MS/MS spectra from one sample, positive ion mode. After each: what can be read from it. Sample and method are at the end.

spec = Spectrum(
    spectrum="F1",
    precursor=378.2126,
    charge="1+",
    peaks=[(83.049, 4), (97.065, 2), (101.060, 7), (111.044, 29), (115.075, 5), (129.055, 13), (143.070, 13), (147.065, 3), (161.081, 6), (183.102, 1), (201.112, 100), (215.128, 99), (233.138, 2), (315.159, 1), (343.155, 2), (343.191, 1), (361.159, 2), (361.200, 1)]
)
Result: C17H32NO8+; most likely C17H28O8 as [M+NH4]+. No structure assigned. Class: Carboxylic acids and derivatives. RT 8.0 min.
Annotated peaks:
- 83.049 C5H7O+
- 101.060 C5H9O2+
- 111.044 C6H7O2+
- 115.075 C6H11O2+
- 129.055 C6H9O3+
- 143.070 C7H11O3+
- 161.081 C7H13O4+
- 201.112 C10H17O4+
- 215.128 C11H19O4+

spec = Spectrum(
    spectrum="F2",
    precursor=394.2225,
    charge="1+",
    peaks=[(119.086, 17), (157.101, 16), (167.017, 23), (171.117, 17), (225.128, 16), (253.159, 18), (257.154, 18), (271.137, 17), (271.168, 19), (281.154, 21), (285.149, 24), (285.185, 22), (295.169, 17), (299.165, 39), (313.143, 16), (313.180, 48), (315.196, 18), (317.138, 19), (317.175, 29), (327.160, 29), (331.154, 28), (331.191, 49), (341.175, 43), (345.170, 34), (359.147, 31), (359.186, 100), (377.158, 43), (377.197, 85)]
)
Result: C21H32NO6+; most likely C21H28O6 as [M+NH4]+. No structure assigned. RT 7.9 min.
Annotated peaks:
- 119.086 C9H11+
- 157.101 C12H13+
- 171.117 C13H15+
- 253.159 C18H21O+
- 257.154 C17H21O2+
- 281.154 C19H21O2+
- 285.149 C18H21O3+
- 285.185 C19H25O2+
- 295.169 C20H23O2+
- 299.165 C19H23O3+
- 313.143 C19H21O4+
- 313.180 C20H25O3+
- 315.196 C20H27O3+
- 317.138 C18H21O5+
- 317.175 C19H25O4+
- 327.160 C20H23O4+
- 331.154 C19H23O5+
- 331.191 C20H27O4+
- 341.175 C21H25O4+
- 345.170 C20H25O5+
- 359.186 C21H27O5+
- 377.197 C21H29O6+

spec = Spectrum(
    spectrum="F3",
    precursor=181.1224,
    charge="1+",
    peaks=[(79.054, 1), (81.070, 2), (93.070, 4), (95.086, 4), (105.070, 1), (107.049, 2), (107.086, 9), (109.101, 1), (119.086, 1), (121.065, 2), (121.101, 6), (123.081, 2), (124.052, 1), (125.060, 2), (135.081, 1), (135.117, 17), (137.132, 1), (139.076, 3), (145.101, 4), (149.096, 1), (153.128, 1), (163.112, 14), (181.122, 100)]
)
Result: [M+H]+, C11H16O2, CC1(C)CCCC2(C)OC(=O)C=C12, Dihydroactinidiolide [level 2]. RT 7.8 min.
Annotated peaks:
- 79.054 C6H7+
- 81.070 C6H9+
- 93.070 C7H9+
- 95.086 C7H11+
- 105.070 C8H9+
- 107.049 C7H7O+
- 107.086 C8H11+
- 109.101 C8H13+
- 119.086 C9H11+
- 121.065 C8H9O+
- 121.101 C9H13+
- 123.081 C8H11O+
- 125.060 C7H9O2+
- 135.117 C10H15+
- 137.132 C10H17+
- 139.076 C8H11O2+
- 145.101 C11H13+
- 153.128 C10H17O+
- 163.112 C11H15O+
- 181.122 C11H17O2+ (precursor)

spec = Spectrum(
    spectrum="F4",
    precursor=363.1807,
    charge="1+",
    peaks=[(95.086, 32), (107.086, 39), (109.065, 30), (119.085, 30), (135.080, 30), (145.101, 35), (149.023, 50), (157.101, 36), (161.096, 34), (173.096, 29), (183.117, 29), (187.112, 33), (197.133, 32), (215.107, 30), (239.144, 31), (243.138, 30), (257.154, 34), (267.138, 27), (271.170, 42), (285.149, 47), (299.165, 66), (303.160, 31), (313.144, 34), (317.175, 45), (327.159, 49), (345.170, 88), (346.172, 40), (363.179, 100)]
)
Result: The ion is C20H27O6+. RT 7.8 min.
Annotated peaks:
- 95.086 C7H11+
- 107.086 C8H11+
- 109.065 C7H9O+
- 119.085 C9H11+
- 135.080 C9H11O+
- 145.101 C11H13+
- 149.023 C8H5O3+
- 157.101 C12H13+
- 161.096 C11H13O+
- 173.096 C12H13O+
- 183.117 C14H15+
- 187.112 C13H15O+
- 197.133 C15H17+
- 215.107 C14H15O2+
- 239.144 C17H19O+
- 243.138 C16H19O2+
- 257.154 C17H21O2+
- 267.138 C18H19O2+
- 271.170 C18H23O2+
- 285.149 C18H21O3+
- 299.165 C19H23O3+
- 303.160 C18H23O4+
- 313.144 C19H21O4+
- 317.175 C19H25O4+
- 327.159 C20H23O4+
- 345.170 C20H25O5+
- 363.179 C20H27O6+ (precursor)

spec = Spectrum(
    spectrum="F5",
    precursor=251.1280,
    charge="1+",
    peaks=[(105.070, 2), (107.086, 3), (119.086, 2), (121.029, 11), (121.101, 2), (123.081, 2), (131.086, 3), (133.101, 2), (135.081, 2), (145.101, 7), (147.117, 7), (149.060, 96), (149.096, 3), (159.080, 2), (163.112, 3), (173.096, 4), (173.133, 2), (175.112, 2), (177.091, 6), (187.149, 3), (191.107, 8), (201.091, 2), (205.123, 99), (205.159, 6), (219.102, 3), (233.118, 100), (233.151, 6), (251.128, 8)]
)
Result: C14H19O4+; most likely C14H18O4 as [M+H]+. No structure assigned. RT 7.9 min.
Ranked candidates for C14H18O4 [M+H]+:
- 5-(4-ethoxyphenyl)-3-methyl-5-oxopentanoic acid, CCOc1ccc(C(=O)CC(C)CC(=O)O)cc1 (0.22)
- 6-(4-ethoxyphenyl)-6-oxohexanoic acid, CCOc1ccc(C(=O)CCCCC(=O)O)cc1 (0.17)
- none of these (0.61)
Annotated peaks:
- 121.029 C7H5O2+
- 145.101 C11H13+
- 147.117 C11H15+
- 149.060 C9H9O2+
- 177.091 C11H13O2+
- 191.107 C12H15O2+
- 205.123 C13H17O2+
- 233.118 C14H17O3+
- 251.128 C14H19O4+ (precursor)

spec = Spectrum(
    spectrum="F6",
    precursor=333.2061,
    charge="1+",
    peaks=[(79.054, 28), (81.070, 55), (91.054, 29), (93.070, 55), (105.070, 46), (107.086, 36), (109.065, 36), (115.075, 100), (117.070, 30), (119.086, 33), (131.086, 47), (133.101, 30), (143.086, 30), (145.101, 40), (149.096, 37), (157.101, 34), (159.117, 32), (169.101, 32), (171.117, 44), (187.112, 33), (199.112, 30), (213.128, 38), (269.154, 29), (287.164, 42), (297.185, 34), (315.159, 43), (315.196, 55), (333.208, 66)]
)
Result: The ion is C20H29O4+. RT 7.7 min.
Annotated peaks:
- 79.054 C6H7+
- 81.070 C6H9+
- 91.054 C7H7+
- 93.070 C7H9+
- 105.070 C8H9+
- 107.086 C8H11+
- 109.065 C7H9O+
- 115.075 C6H11O2+
- 117.070 C9H9+
- 119.086 C9H11+
- 131.086 C10H11+
- 133.101 C10H13+
- 143.086 C11H11+
- 145.101 C11H13+
- 149.096 C10H13O+
- 157.101 C12H13+
- 159.117 C12H15+
- 169.101 C13H13+
- 171.117 C13H15+
- 187.112 C13H15O+
- 199.112 C14H15O+
- 213.128 C15H17O+
- 269.154 C18H21O2+
- 287.164 C18H23O3+
- 297.185 C20H25O2+
- 315.196 C20H27O3+
- 333.208 C20H29O4+ (precursor)

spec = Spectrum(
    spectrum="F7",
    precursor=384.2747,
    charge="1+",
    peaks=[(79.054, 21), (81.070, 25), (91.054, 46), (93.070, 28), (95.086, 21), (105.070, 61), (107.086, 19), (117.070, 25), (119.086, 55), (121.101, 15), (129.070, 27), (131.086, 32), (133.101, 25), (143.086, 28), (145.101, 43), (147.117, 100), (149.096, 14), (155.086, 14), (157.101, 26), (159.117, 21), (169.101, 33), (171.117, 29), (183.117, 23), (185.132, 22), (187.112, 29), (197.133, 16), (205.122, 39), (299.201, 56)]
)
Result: C21H38NO5+; most likely C21H34O5 as [M+NH4]+. No structure assigned. RT 8.0 min.
Annotated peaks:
- 79.054 C6H7+
- 81.070 C6H9+
- 91.054 C7H7+
- 93.070 C7H9+
- 95.086 C7H11+
- 105.070 C8H9+
- 107.086 C8H11+
- 117.070 C9H9+
- 119.086 C9H11+
- 121.101 C9H13+
- 129.070 C10H9+
- 131.086 C10H11+
- 133.101 C10H13+
- 143.086 C11H11+
- 145.101 C11H13+
- 147.117 C11H15+
- 149.096 C10H13O+
- 155.086 C12H11+
- 157.101 C12H13+
- 159.117 C12H15+
- 169.101 C13H13+
- 171.117 C13H15+
- 183.117 C14H15+
- 185.132 C14H17+
- 187.112 C13H15O+
- 197.133 C15H17+
- 205.122 C13H17O2+
- 299.201 C20H27O2+

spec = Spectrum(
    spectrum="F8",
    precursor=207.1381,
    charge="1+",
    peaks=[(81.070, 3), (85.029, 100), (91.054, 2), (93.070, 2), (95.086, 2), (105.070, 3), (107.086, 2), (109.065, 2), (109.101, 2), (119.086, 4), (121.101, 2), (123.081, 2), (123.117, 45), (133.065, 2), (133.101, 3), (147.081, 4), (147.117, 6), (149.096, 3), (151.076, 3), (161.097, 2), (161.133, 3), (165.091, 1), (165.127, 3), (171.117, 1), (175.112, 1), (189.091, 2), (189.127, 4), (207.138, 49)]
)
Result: The ion is C13H19O2+. RT 7.9 min.
Annotated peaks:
- 85.029 C4H5O2+
- 123.117 C9H15+
- 147.081 C10H11O+
- 147.117 C11H15+
- 189.127 C13H17O+
- 207.138 C13H19O2+ (precursor)

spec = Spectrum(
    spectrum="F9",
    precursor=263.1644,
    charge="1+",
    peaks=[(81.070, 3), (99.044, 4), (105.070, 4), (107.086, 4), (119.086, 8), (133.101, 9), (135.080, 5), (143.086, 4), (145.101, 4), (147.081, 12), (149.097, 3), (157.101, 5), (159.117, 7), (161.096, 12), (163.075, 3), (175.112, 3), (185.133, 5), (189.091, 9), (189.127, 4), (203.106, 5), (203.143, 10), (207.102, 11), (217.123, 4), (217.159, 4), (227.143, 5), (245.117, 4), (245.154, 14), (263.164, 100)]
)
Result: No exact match. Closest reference: Damsin, C=C1C(=O)OC2C1CCC(C)C1CCC(=O)C12C ([M+H]+ 249.1485), shifted by +14.0157 (+CH2). (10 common, 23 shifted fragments) Ion C16H23O3+, neutral C16H22O3. The link is tentative. RT 7.8 min.
Annotated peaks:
- 81.070 C6H9+
- 105.070 C8H9+
- 107.086 C8H11+
- 119.086 C9H11+
- 133.101 C10H13+
- 135.080 C9H11O+
- 143.086 C11H11+
- 145.101 C11H13+
- 147.081 C10H11O+
- 149.097 C10H13O+
- 157.101 C12H13+
- 159.117 C12H15+
- 161.096 C11H13O+
- 175.112 C12H15O+
- 185.133 C14H17+
- 189.091 C12H13O2+
- 189.127 C13H17O+
- 203.106 C13H15O2+
- 203.143 C14H19O+
- 217.159 C15H21O+
- 227.143 C16H19O+
- 245.154 C16H21O2+
- 263.164 C16H23O3+ (precursor)

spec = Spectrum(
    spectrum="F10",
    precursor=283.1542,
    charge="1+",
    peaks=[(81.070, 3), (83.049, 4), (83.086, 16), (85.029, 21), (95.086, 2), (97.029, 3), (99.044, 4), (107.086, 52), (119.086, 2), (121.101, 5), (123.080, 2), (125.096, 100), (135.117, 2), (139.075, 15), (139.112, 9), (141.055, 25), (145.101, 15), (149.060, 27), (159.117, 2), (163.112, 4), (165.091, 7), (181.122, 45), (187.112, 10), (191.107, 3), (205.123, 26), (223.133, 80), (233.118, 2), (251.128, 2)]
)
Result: The ion is C15H23O5+. RT 7.8 min.
Annotated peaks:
- 83.049 C5H7O+
- 83.086 C6H11+
- 85.029 C4H5O2+
- 107.086 C8H11+
- 121.101 C9H13+
- 125.096 C8H13O+
- 139.075 C8H11O2+
- 139.112 C9H15O+
- 141.055 C7H9O3+
- 145.101 C11H13+
- 149.060 C9H9O2+
- 165.091 C10H13O2+
- 181.122 C11H17O2+
- 187.112 C13H15O+
- 205.123 C13H17O2+
- 223.133 C13H19O3+

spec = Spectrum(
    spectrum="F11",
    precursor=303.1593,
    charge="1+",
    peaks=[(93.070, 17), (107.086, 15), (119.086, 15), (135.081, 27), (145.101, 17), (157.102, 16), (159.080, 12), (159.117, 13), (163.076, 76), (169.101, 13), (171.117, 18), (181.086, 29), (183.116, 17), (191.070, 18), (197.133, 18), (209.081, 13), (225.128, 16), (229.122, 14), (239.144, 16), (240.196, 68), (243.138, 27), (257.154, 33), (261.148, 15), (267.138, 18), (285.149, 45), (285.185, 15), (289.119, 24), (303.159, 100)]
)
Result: The ion is C18H23O4+. RT 7.9 min.
Annotated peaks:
- 93.070 C7H9+
- 107.086 C8H11+
- 119.086 C9H11+
- 135.081 C9H11O+
- 145.101 C11H13+
- 157.102 C12H13+
- 159.080 C11H11O+
- 159.117 C12H15+
- 163.076 C10H11O2+
- 169.101 C13H13+
- 171.117 C13H15+
- 181.086 C10H13O3+
- 183.116 C14H15+
- 191.070 C11H11O3+
- 197.133 C15H17+
- 209.081 C11H13O4+
- 225.128 C16H17O+
- 229.122 C15H17O2+
- 239.144 C17H19O+
- 243.138 C16H19O2+
- 257.154 C17H21O2+
- 261.148 C16H21O3+
- 267.138 C18H19O2+
- 285.149 C18H21O3+
- 303.159 C18H23O4+ (precursor)

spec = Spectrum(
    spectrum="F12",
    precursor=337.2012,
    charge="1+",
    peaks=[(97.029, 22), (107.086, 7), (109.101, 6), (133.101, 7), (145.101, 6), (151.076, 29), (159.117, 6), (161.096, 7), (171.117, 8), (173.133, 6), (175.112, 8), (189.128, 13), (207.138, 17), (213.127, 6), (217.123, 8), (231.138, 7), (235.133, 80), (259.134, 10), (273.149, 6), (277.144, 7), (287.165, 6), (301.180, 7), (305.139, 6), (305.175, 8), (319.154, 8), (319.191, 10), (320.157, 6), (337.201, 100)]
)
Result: The ion is C19H29O5+. RT 7.8 min.
Annotated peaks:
- 97.029 C5H5O2+
- 107.086 C8H11+
- 109.101 C8H13+
- 133.101 C10H13+
- 145.101 C11H13+
- 151.076 C9H11O2+
- 159.117 C12H15+
- 161.096 C11H13O+
- 171.117 C13H15+
- 173.133 C13H17+
- 175.112 C12H15O+
- 189.128 C13H17O+
- 207.138 C13H19O2+
- 217.123 C14H17O2+
- 231.138 C15H19O2+
- 235.133 C14H19O3+
- 259.134 C16H19O3+
- 273.149 C17H21O3+
- 277.144 C16H21O4+
- 287.165 C18H23O3+
- 301.180 C19H25O3+
- 305.175 C18H25O4+
- 319.191 C19H27O4+
- 337.201 C19H29O5+ (precursor)

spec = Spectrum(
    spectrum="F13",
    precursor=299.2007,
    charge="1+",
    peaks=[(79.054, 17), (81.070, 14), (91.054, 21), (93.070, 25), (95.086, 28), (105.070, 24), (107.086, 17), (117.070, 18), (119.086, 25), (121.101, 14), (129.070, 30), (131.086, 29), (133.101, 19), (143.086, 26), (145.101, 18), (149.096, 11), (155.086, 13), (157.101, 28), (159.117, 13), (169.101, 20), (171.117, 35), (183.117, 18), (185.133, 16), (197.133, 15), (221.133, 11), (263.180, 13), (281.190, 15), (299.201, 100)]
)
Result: The ion is C20H27O2+. Possibly an in-source product of F7. RT 8.0 min.
Annotated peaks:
- 79.054 C6H7+
- 81.070 C6H9+
- 91.054 C7H7+
- 93.070 C7H9+
- 95.086 C7H11+
- 105.070 C8H9+
- 107.086 C8H11+
- 117.070 C9H9+
- 119.086 C9H11+
- 121.101 C9H13+
- 129.070 C10H9+
- 131.086 C10H11+
- 133.101 C10H13+
- 143.086 C11H11+
- 145.101 C11H13+
- 149.096 C10H13O+
- 155.086 C12H11+
- 157.101 C12H13+
- 159.117 C12H15+
- 169.101 C13H13+
- 171.117 C13H15+
- 183.117 C14H15+
- 185.133 C14H17+
- 197.133 C15H17+
- 221.133 C17H17+
- 263.180 C20H23+
- 281.190 C20H25O+
- 299.201 C20H27O2+ (precursor)

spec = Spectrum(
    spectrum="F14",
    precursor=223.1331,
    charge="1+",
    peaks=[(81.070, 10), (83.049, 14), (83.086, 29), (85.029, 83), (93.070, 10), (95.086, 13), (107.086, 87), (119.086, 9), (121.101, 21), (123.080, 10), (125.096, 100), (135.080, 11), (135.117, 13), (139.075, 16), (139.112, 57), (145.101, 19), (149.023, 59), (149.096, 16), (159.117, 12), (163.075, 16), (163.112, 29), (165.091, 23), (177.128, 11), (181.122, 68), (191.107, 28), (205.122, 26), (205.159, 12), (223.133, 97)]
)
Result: The ion is C13H19O3+. RT 7.9 min.
Annotated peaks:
- 81.070 C6H9+
- 83.049 C5H7O+
- 83.086 C6H11+
- 85.029 C4H5O2+
- 93.070 C7H9+
- 95.086 C7H11+
- 107.086 C8H11+
- 119.086 C9H11+
- 121.101 C9H13+
- 123.080 C8H11O+
- 125.096 C8H13O+
- 135.080 C9H11O+
- 135.117 C10H15+
- 139.075 C8H11O2+
- 139.112 C9H15O+
- 145.101 C11H13+
- 149.096 C10H13O+
- 159.117 C12H15+
- 163.075 C10H11O2+
- 163.112 C11H15O+
- 165.091 C10H13O2+
- 177.128 C12H17O+
- 181.122 C11H17O2+
- 191.107 C12H15O2+
- 205.122 C13H17O2+
- 223.133 C13H19O3+ (precursor)

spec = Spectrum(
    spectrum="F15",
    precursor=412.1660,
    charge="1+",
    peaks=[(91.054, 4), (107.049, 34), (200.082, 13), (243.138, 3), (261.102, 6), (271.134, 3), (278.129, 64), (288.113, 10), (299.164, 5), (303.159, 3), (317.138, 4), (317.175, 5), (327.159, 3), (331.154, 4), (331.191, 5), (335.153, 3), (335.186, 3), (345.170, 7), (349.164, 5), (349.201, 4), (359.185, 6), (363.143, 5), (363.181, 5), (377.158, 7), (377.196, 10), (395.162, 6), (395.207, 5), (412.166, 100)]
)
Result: Best structure, with high confidence: Coelenteramide, O=C(Cc1ccc(O)cc1)Nc1ncc(-c2ccc(O)cc2)nc1Cc1ccccc1 (C25H21N3O3, [M+H]+). Class: Benzene and substituted derivatives. RT 7.8 min.
Ranked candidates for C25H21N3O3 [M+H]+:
- Coelenteramide, O=C(Cc1ccc(O)cc1)Nc1ncc(-c2ccc(O)cc2)nc1Cc1ccccc1 (0.97)
- none of these (0.03)
Annotated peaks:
- 91.054 C7H7+ benzyl/tropylium
- 107.049 C7H7O+ hydroxybenzyl
- 200.082 C11H10N3O+
- 261.102 C17H13N2O+ (*c1ncc(-c2ccc(O)cc2)nc1Cc1ccccc1)
- 278.129 C17H16N3O+ (*Nc1ncc(-c2ccc(O)cc2)nc1Cc1ccccc1)
- 288.113 C18H14N3O+
- 412.166 C25H22N3O3+ (precursor)

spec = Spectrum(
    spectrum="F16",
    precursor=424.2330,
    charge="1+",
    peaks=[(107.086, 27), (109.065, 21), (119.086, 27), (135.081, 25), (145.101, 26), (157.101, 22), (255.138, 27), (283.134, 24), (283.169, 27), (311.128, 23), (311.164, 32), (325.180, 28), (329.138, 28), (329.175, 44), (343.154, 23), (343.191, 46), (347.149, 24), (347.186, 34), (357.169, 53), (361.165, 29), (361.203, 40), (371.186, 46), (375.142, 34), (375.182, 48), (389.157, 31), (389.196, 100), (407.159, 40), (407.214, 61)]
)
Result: C22H34NO7+; most likely C22H30O7 as [M+NH4]+. No structure assigned. RT 7.9 min.
Annotated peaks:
- 107.086 C8H11+
- 109.065 C7H9O+
- 119.086 C9H11+
- 135.081 C9H11O+
- 145.101 C11H13+
- 157.101 C12H13+
- 283.169 C19H23O2+
- 311.128 C19H19O4+
- 311.164 C20H23O3+
- 325.180 C21H25O3+
- 329.138 C19H21O5+
- 329.175 C20H25O4+
- 343.154 C20H23O5+
- 343.191 C21H27O4+
- 347.149 C19H23O6+
- 347.186 C20H27O5+
- 357.169 C21H25O5+
- 361.165 C20H25O6+
- 371.186 C22H27O5+
- 389.196 C22H29O6+

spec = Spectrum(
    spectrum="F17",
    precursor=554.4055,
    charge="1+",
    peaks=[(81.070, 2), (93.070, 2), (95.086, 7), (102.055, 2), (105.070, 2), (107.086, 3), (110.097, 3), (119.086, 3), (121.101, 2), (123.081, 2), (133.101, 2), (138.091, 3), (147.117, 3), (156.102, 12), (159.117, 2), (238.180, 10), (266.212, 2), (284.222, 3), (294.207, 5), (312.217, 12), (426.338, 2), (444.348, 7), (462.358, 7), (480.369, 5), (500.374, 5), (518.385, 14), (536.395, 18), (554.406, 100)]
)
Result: C31H56NO7+; most likely C31H55NO7 as [M+H]+. No structure assigned. RT 7.9 min.
Annotated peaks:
- 81.070 C6H9+
- 93.070 C7H9+
- 95.086 C7H11+
- 102.055 C4H8NO2+
- 105.070 C8H9+
- 107.086 C8H11+
- 110.097 C7H12N+
- 119.086 C9H11+
- 121.101 C9H13+
- 123.081 C8H11O+
- 133.101 C10H13+
- 138.091 C8H12NO+
- 147.117 C11H15+
- 156.102 C8H14NO2+
- 159.117 C12H15+
- 238.180 C14H24NO2+
- 266.212 C16H28NO2+
- 284.222 C16H30NO3+
- 294.207 C17H28NO3+
- 312.217 C17H30NO4+
- 426.338 C28H44NO2+
- 444.348 C28H46NO3+
- 462.358 C28H48NO4+
- 480.369 C28H50NO5+
- 500.374 C31H50NO4+
- 518.385 C31H52NO5+
- 536.395 C31H54NO6+
- 554.406 C31H56NO7+ (precursor)

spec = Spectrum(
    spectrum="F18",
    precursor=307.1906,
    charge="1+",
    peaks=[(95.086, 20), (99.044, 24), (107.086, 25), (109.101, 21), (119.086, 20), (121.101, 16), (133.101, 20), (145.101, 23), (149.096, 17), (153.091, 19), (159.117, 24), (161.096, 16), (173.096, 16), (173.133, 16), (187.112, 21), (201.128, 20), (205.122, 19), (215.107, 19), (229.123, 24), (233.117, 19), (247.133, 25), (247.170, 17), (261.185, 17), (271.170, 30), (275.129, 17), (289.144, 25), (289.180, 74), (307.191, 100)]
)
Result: The ion is C18H27O4+. RT 7.8 min.
Annotated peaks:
- 95.086 C7H11+
- 99.044 C5H7O2+
- 107.086 C8H11+
- 109.101 C8H13+
- 119.086 C9H11+
- 121.101 C9H13+
- 133.101 C10H13+
- 145.101 C11H13+
- 149.096 C10H13O+
- 153.091 C9H13O2+
- 159.117 C12H15+
- 161.096 C11H13O+
- 173.096 C12H13O+
- 173.133 C13H17+
- 187.112 C13H15O+
- 201.128 C14H17O+
- 205.122 C13H17O2+
- 229.123 C15H17O2+
- 233.117 C14H17O3+
- 247.133 C15H19O3+
- 247.170 C16H23O2+
- 261.185 C17H25O2+
- 271.170 C18H23O2+
- 289.180 C18H25O3+
- 307.191 C18H27O4+ (precursor)

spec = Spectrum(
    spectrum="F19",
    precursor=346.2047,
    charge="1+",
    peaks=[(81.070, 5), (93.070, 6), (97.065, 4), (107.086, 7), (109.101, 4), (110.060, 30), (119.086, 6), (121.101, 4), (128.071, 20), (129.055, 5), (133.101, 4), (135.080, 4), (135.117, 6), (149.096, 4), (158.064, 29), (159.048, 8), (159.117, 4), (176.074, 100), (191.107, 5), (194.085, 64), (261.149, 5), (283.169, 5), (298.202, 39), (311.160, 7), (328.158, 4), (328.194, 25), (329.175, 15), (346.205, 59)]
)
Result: Tentative composition C17H32NO4S+. RT 8.0 min.
Annotated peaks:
- 81.070 C6H9+
- 93.070 C7H9+
- 107.086 C8H11+
- 110.060 C6H8NO+
- 119.086 C9H11+
- 121.101 C9H13+
- 128.071 C6H10NO2+
- 129.055 C6H9O3+
- 135.117 C10H15+
- 158.064 C7H12NOS+
- 159.048 C7H11O2S+
- 176.074 C7H14NO2S+
- 194.085 C7H16NO3S+
- 298.202 C16H28NO4+
- 328.194 C17H30NO3S+
- 346.205 C17H32NO4S+ (precursor)

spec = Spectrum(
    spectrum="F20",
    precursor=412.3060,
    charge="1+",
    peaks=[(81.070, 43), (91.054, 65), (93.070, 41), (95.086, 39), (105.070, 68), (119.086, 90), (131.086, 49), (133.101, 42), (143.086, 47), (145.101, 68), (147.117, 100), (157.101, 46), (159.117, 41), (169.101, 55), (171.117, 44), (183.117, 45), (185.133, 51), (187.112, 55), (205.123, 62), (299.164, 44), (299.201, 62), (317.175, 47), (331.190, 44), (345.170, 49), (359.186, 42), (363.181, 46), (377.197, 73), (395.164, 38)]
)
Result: C23H42NO5+; most likely C23H38O5 as [M+NH4]+. No structure assigned. RT 8.0 min.
Annotated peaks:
- 81.070 C6H9+
- 91.054 C7H7+
- 93.070 C7H9+
- 95.086 C7H11+
- 105.070 C8H9+
- 119.086 C9H11+
- 131.086 C10H11+
- 133.101 C10H13+
- 143.086 C11H11+
- 145.101 C11H13+
- 147.117 C11H15+
- 157.101 C12H13+
- 159.117 C12H15+
- 169.101 C13H13+
- 171.117 C13H15+
- 183.117 C14H15+
- 185.133 C14H17+
- 187.112 C13H15O+
- 205.123 C13H17O2+
- 299.201 C20H27O2+

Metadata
Source given for the study: Ocean Environmental Samples
MS platform: Q Exactive
Study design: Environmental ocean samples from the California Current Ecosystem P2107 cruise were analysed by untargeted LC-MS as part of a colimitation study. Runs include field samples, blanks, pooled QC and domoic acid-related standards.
Sample: method: Q Exactive
Data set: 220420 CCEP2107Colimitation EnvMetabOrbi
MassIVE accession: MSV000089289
